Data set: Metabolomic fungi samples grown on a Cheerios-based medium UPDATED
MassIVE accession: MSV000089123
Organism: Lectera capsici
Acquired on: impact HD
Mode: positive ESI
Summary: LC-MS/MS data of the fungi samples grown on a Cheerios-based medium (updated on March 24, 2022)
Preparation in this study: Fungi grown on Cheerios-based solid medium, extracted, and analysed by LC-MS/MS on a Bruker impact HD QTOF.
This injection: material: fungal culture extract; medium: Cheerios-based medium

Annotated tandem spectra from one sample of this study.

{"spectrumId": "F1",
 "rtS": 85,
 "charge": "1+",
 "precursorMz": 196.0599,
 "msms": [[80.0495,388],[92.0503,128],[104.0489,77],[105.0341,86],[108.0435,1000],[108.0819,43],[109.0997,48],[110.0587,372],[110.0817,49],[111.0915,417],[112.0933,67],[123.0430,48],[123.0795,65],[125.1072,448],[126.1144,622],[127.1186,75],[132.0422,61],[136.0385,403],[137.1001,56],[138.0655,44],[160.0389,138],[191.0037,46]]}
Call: Likely formula C9H9NO4 ([M+H]+, ion C9H10NO4+).
Peak assignments: m/z 80.0495 C5H6N+; m/z 104.0489 C7H6N+ (C2H4O4 lost); m/z 105.0341 C7H5O+ (C2H5NO3 lost); m/z 108.0435 C6H6NO+ (C3H4O3 lost); m/z 110.0587 C6H8NO+ (C3H2O3 lost); m/z 136.0385 C7H6NO2+ (C2H4O2 lost); m/z 160.0389 C9H6NO2+ (2 H2O lost)

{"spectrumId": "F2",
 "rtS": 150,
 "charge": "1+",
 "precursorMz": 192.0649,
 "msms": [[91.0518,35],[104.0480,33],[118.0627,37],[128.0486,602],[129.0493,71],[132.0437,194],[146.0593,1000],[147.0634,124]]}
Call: (2-oxo-2,3-dihydro-1H-indol-3-yl)acetic acid, C10H9NO3, [M+H]+, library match (level 2). SMILES O=C(O)CC1C(O)=Nc2ccccc21 The spectrum does not separate it from 2-oxo-1,2,3,4-tetrahydroquinoline-4-carboxylic acid (O=C1CC(C(=O)O)c2ccccc2N1). Compound class: Indoles and derivatives.
Peak assignments: m/z 104.0480 C7H6N+ (C3H4O3 lost); m/z 128.0486 C9H6N+ (CH2O2 + H2O lost); m/z 132.0437 C8H6NO+ (C2H4O2 lost); m/z 146.0593 C9H8NO+ (CH2O2 lost)

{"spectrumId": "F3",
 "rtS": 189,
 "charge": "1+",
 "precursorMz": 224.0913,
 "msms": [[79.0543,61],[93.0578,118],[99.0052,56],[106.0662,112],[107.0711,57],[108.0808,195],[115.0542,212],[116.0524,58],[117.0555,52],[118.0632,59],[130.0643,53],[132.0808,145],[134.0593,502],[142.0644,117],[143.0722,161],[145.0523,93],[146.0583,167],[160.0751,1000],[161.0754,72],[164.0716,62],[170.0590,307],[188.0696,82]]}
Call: Likely formula C11H13NO4 ([M+H]+, ion C11H14NO4+).
Peak assignments: m/z 79.0543 C6H7+; m/z 93.0578 C6H7N+•; m/z 108.0808 C7H10N+; m/z 115.0542 C9H7+; m/z 130.0643 C9H8N+ (C2H6O4 lost); m/z 132.0808 C9H10N+ (C2H4O4 lost); m/z 134.0593 C8H8NO+ (C3H6O3 lost); m/z 142.0644 C10H8N+ (CH6O4 lost); m/z 143.0722 C10H9N+•; m/z 146.0583 C9H8NO+ (C2H6O3 lost); m/z 160.0751 C10H10NO+ (CH2O2 + H2O lost); m/z 170.0590 C11H8NO+ (3 H2O lost); m/z 188.0696 C11H10NO2+ (2 H2O lost)

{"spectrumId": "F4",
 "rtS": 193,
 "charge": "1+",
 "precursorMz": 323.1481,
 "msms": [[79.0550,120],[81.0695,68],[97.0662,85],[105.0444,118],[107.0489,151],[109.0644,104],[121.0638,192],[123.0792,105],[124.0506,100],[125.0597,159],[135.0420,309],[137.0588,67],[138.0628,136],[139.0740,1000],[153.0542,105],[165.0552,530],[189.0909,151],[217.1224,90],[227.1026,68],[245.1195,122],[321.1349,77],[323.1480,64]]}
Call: Likely formula C17H22O6 ([M+H]+, ion C17H23O6+). Class: Benzene and substituted derivatives.
Peak assignments: m/z 79.0550 C6H7+; m/z 81.0695 C6H9+; m/z 107.0489 C7H7O+; m/z 109.0644 C7H9O+; m/z 121.0638 C8H9O+; m/z 125.0597 C7H9O2+; m/z 135.0420 C8H7O2+; m/z 139.0740 C8H11O2+; m/z 153.0542 C8H9O3+; m/z 189.0909 C12H13O2+; m/z 217.1224 C14H17O2+; m/z 323.1480 C17H23O6+ precursor
Ranked candidates for C17H22O6 [M+H]+: COC1(C)C(O)C(=O)C(C)=C(Oc2cc(C)cc(O)c2C)C1O: 0.46; Aculeatusquinone C, COC1(C)C(O)C(O)=C(C)C(=O)C1Oc1cc(C)cc(O)c1C: 0.04; something else: 0.50

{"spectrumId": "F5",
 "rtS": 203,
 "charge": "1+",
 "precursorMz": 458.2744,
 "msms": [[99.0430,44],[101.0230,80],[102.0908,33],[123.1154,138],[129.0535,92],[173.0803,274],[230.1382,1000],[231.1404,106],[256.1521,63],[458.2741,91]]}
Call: Likely formula C23H39NO8 ([M+H]+, ion C23H40NO8+). Class: Carboxylic acids and derivatives.
Peak assignments: m/z 99.0430 C5H7O2+; m/z 101.0230 C4H5O3+; m/z 123.1154 C9H15+; m/z 129.0535 C6H9O3+; m/z 173.0803 C8H13O4+; m/z 230.1382 C11H20NO4+; m/z 256.1521 C13H22NO4+; m/z 458.2741 C23H40NO8+ precursor
Ranked candidates for C23H39NO8 [M+H]+: CCOC(=O)CCC(=O)OCCN1C(C)(C)CC(OC(=O)CCC(=O)OCC)CC1(C)C (in silico): 0.22; something else: 0.78

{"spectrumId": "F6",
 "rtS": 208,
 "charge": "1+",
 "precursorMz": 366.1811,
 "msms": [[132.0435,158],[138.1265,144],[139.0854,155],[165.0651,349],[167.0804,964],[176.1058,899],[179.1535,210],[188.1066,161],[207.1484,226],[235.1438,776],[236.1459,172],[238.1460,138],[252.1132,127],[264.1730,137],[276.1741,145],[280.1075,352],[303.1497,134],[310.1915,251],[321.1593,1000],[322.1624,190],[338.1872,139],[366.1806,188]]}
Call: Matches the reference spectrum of Brevianamide A. Formula C21H23N3O3, ion [M+H]+, structure CC1(C)C2CC34CCCN3C(=O)C2(CC12Nc1ccccc1C2=O)NC4=O. (Organoheterocyclic compounds > Azaspirodecane derivatives).
Peak assignments: m/z 132.0435 C8H6NO+; m/z 138.1265 C9H16N+; m/z 139.0854 C7H11N2O+; m/z 165.0651 C8H9N2O2+; m/z 167.0804 C8H11N2O2+; m/z 176.1058 C11H14NO+; m/z 179.1535 C11H19N2+; m/z 188.1066 C12H14NO+; m/z 207.1484 C12H19N2O+; m/z 235.1438 C13H19N2O2+; m/z 280.1075 C16H14N3O2+ (C5H10O lost); m/z 303.1497 C20H19N2O+ (CH5NO2 lost); m/z 310.1915 C19H24N3O+ (C2O2 lost); m/z 321.1593 C20H21N2O2+ (CH3NO lost); m/z 366.1806 C21H24N3O3+ precursor

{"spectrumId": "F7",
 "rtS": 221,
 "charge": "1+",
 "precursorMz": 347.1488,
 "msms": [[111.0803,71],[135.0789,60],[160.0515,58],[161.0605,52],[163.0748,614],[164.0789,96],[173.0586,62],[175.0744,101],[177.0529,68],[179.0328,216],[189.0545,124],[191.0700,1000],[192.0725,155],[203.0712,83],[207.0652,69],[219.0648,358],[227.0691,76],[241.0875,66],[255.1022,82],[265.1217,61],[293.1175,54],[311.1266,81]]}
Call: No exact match. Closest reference: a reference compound, COc1cc(O)c2c(c1)C=CCC(=O)C(O)C(O)CCCC(C)OC2=O ([M+H]+ 365.1595), shifted by -18.0106 (-H2O). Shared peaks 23, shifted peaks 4. That gives C19H23O6+. The formula is firmer than the structure.
Peak assignments: m/z 111.0803 C7H11O+; m/z 135.0789 C9H11O+; m/z 163.0748 C10H11O2+; m/z 173.0586 C11H9O2+; m/z 175.0744 C11H11O2+; m/z 177.0529 C10H9O3+; m/z 179.0328 C9H7O4+; m/z 189.0545 C11H9O3+; m/z 191.0700 C11H11O3+; m/z 207.0652 C11H11O4+; m/z 219.0648 C12H11O4+; m/z 293.1175 C19H17O3+ (3 H2O lost); m/z 311.1266 C19H19O4+ (2 H2O lost)

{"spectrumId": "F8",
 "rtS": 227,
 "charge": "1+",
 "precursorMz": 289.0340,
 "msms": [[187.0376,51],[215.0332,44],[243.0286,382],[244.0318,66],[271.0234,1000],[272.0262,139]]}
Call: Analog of Endocrocin (Cc1cc2c(c(O)c1C(=O)O)C(=O)c1c(O)cc(O)cc1C2=O); mass difference -26.0157, -C2H2. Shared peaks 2, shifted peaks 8. Ion C14H9O7+, neutral C14H8O7. The link is tentative.
Peak assignments: m/z 187.0376 C11H7O3+; m/z 215.0332 C12H7O4+ (C2H2O3 lost); m/z 243.0286 C13H7O5+ (CH2O2 lost)

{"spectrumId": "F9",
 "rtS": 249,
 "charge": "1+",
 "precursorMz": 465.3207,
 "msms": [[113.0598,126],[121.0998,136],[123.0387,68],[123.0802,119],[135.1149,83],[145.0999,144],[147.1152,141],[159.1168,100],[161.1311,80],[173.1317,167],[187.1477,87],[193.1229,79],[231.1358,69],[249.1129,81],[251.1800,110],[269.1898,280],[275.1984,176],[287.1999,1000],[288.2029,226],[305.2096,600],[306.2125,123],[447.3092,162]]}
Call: Likely formula C27H44O6 ([M+H]+, ion C27H45O6+). Class: Steroids and steroid derivatives.
Peak assignments: m/z 113.0598 C6H9O2+; m/z 121.0998 C9H13+; m/z 135.1149 C10H15+; m/z 145.0999 C11H13+; m/z 147.1152 C11H15+; m/z 159.1168 C12H15+; m/z 161.1311 C12H17+; m/z 173.1317 C13H17+; m/z 187.1477 C14H19+; m/z 231.1358 C15H19O2+; m/z 275.1984 C18H27O2+; m/z 287.1999 C19H27O2+; m/z 305.2096 C19H29O3+; m/z 447.3092 C27H43O5+ (H2O lost)

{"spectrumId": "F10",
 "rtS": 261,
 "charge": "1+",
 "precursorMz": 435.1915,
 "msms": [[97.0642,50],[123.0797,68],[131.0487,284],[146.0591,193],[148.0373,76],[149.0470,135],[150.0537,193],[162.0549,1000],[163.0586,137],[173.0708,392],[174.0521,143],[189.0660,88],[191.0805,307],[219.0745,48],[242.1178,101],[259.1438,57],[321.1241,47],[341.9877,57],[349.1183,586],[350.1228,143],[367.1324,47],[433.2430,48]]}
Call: The ion is C25H27N2O5+. Class: Carboxylic acids and derivatives.
Peak assignments: m/z 97.0642 C6H9O+; m/z 131.0487 C9H7O+; m/z 146.0591 C9H8NO+; m/z 148.0373 C8H6NO2+; m/z 149.0470 C8H7NO2+•; m/z 150.0537 C8H8NO2+; m/z 162.0549 C9H8NO2+; m/z 173.0708 C10H9N2O+; m/z 189.0660 C10H9N2O2+; m/z 191.0805 C10H11N2O2+; m/z 219.0745 C11H11N2O3+; m/z 242.1178 C15H16NO2+; m/z 259.1438 C15H19N2O2+; m/z 321.1241 C24H17O+

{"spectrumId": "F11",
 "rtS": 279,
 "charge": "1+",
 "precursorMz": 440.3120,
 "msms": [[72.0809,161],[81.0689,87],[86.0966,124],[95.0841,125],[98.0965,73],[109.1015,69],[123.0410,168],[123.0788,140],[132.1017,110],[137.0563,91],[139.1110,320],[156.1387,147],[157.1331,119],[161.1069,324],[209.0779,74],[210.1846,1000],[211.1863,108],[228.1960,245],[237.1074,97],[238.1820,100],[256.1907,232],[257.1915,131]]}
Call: Likely formula C23H41N3O5 ([M+H]+, ion C23H42N3O5+).
Peak assignments: m/z 72.0809 C4H10N+; m/z 81.0689 C6H9+; m/z 86.0966 C5H12N+; m/z 95.0841 C7H11+; m/z 98.0965 C6H12N+; m/z 109.1015 C8H13+; m/z 132.1017 C6H14NO2+; m/z 139.1110 C9H15O+; m/z 157.1331 C8H17N2O+; m/z 161.1069 C10H13N2+; m/z 210.1846 C13H24NO+; m/z 228.1960 C13H26NO2+; m/z 256.1907 C14H26NO3+
Ranked candidates for C23H41N3O5 [M+H]+: Beauveriolide VI, CCCCC(C)C1CC(=O)NC(C(C)C)C(=O)NC(C)C(=O)NC(CC(C)C)C(=O)O1: 0.19; Beauveriolide V, CCCCC(C)C1CC(=O)NC(C(C)C)C(=O)NC(C)C(=O)NC(C(C)CC)C(=O)O1: 0.13; something else: 0.68

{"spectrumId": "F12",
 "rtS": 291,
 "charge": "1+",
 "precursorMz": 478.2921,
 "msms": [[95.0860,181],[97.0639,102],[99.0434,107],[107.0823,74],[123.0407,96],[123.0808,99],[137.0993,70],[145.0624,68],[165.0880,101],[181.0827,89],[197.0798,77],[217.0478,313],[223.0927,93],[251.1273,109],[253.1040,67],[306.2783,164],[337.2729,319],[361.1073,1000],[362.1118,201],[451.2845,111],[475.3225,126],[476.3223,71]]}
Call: Lipid: LPE 18:2 (C23H44NO7P, [M+H]+). The chain is known only by its carbons and double bonds.
Peak assignments: m/z 95.0860 C7H11+; m/z 97.0639 C6H9O+; m/z 99.0434 C5H7O2+; m/z 197.0798 C10H13O4+; m/z 217.0478 C12H9O4+; m/z 251.1273 C14H19O4+; m/z 306.2783 C20H36NO+; m/z 337.2729 C21H37O3+

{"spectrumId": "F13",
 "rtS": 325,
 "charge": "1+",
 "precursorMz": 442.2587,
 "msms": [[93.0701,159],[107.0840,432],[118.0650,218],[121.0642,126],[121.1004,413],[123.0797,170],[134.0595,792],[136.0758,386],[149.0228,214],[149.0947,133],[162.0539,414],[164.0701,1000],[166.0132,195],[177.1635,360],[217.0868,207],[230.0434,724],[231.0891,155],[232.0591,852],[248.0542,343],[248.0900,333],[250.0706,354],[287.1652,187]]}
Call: Likely formula C26H35NO5 ([M+H]+, ion C26H36NO5+). Class: Prenol lipids.
Peak assignments: m/z 93.0701 C7H9+; m/z 107.0840 C8H11+; m/z 118.0650 C8H8N+; m/z 121.0642 C8H9O+; m/z 121.1004 C9H13+; m/z 134.0595 C8H8NO+; m/z 136.0758 C8H10NO+; m/z 149.0228 C8H5O3+; m/z 149.0947 C10H13O+; m/z 162.0539 C9H8NO2+; m/z 164.0701 C9H10NO2+; m/z 166.0132 C7H4NO4+; m/z 177.1635 C13H21+; m/z 217.0868 C16H11N+•; m/z 230.0434 C12H8NO4+; m/z 231.0891 C13H13NO3+•; m/z 232.0591 C12H10NO4+; m/z 248.0542 C12H10NO5+; m/z 248.0900 C13H14NO4+; m/z 250.0706 C12H12NO5+

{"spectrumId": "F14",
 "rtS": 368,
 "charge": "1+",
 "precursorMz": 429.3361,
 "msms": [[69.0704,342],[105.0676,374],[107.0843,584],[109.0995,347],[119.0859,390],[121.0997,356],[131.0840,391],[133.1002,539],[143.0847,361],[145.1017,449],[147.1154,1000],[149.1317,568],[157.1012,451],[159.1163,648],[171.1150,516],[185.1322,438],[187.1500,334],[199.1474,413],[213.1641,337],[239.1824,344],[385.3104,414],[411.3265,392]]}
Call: Likely formula C28H44O3 ([M+H]+, ion C28H45O3+).
Peak assignments: m/z 69.0704 C5H9+; m/z 107.0843 C8H11+; m/z 109.0995 C8H13+; m/z 119.0859 C9H11+; m/z 121.0997 C9H13+; m/z 131.0840 C10H11+; m/z 133.1002 C10H13+; m/z 143.0847 C11H11+; m/z 147.1154 C11H15+; m/z 149.1317 C11H17+; m/z 157.1012 C12H13+; m/z 159.1163 C12H15+; m/z 171.1150 C13H15+; m/z 185.1322 C14H17+; m/z 199.1474 C15H19+; m/z 213.1641 C16H21+; m/z 385.3104 C26H41O2+ (C2H4O lost); m/z 411.3265 C28H43O2+ (H2O lost)
Ranked candidates for C28H44O3 [M+H]+: Ergosterol peroxide, CC(C)C(C)C=CC(C)C1CCC2C1(C)CCC1C23C=CC2(CC(O)CCC12C)OO3: 0.20; 1alpha,25-dihydroxyvitamin D2, C=C1C(=CC=C2CCCC3(C)C2CCC3C(C)C=CC(C)C(C)(C)O)CC(O)CC1O: 0.06; 3beta,5alpha-dihydroxyergosta-7,22-dien-6-one, CC(C)C(C)C=CC(C)C1CCC2C3=CC(=O)C4(O)CC(O)CCC4(C)C3CCC21C: 0.04; something else: 0.70

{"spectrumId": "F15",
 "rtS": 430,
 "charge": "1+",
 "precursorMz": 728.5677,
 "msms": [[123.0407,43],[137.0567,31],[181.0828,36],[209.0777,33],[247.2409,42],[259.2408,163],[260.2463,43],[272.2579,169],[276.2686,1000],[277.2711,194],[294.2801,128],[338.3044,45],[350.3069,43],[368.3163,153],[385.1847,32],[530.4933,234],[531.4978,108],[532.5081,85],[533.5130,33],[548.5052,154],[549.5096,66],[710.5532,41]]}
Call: [M+H]+ of HexCer 35:2;O3, C41H77NO9.
Peak assignments: m/z 247.2409 C18H31+; m/z 259.2408 C19H31+; m/z 272.2579 C16H34NO2+; m/z 276.2686 C19H34N+; m/z 338.3044 C21H40NO2+; m/z 368.3163 C22H42NO3+; m/z 530.4933 C35H64NO2+; m/z 532.5081 C35H66NO2+; m/z 710.5532 C41H76NO8+ (H2O lost)

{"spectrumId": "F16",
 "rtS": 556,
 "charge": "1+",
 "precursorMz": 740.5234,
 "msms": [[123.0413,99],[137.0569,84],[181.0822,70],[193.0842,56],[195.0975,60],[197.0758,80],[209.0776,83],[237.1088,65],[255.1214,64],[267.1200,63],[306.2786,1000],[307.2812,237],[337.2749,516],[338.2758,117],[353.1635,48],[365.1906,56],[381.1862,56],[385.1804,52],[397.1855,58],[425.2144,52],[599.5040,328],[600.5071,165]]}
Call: PE 36:4, C41H74NO8P, [M+H]+; phosphatidylethanolamine by its class-specific fragments.
Peak assignments: m/z 193.0842 C11H13O3+; m/z 255.1214 C13H19O5+; m/z 267.1200 C14H19O5+; m/z 306.2786 C20H36NO+; m/z 337.2749 C24H35N+•; m/z 365.1906 C27H25O+; m/z 599.5040 C39H67O4+; m/z 600.5071 C35H71NO4P+
